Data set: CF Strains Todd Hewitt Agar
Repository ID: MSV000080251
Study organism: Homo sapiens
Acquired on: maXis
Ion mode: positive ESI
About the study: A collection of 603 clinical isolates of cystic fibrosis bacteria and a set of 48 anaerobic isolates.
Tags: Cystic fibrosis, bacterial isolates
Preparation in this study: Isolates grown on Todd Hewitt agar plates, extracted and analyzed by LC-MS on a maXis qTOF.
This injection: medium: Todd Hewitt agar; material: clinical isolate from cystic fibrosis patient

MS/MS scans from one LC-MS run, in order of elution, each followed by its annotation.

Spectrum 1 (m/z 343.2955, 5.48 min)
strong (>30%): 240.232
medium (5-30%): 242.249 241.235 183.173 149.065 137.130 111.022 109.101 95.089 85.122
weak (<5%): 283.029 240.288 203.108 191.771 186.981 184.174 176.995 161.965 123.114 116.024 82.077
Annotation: Ion formula C19H39N2O3+; adduct and structure open. Class: Carboxylic acids and derivatives. Estimated probability 1.00.
Peak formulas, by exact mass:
  109.101 C8H13+
  183.173 C12H23O+
  240.232 C15H30NO+

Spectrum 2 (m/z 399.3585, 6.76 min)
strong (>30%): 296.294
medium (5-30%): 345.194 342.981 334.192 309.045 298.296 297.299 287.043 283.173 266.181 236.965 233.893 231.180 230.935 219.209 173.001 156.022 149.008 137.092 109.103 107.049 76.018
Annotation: C23H47N2O3+; most likely C23H46N2O3 as [M+H]+. No structure assigned. Class: Carboxylic acids and derivatives. Estimated probability 0.97.
Peak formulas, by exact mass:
  107.049 C7H7O+
  137.092 C4H13N2O3+
  219.209 C16H27+
  296.294 C19H38NO+
Candidates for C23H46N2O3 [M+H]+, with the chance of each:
  pendecamaine, CCCCCCCCCCCCCCCC(=O)NCCC[N+](C)(C)CC(=O)[O-] 0.47
  something else 0.53

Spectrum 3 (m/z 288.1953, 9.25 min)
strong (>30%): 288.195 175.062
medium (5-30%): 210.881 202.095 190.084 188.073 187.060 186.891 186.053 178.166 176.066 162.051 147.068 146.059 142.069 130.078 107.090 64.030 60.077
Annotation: Ion formula C18H26NO2+; adduct and structure open. Class: Quinolines and derivatives. Estimated probability 0.90.
Peak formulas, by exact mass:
  146.059 C9H8NO+
  190.084 C11H12NO2+ (C7H14 lost)
  288.195 C18H26NO2+ precursor

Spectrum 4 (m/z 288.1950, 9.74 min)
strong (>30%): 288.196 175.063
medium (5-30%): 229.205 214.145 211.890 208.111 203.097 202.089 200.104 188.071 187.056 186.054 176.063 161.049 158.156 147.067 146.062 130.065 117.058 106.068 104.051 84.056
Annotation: Ion formula C18H26NO2+; adduct and structure open. Class: Quinolines and derivatives. Estimated probability 0.95.
Peak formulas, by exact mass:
  130.065 C9H8N+
  188.071 C11H10NO2+
  208.111 C15H14N+ (C3H12O2 lost)
  288.196 C18H26NO2+ precursor
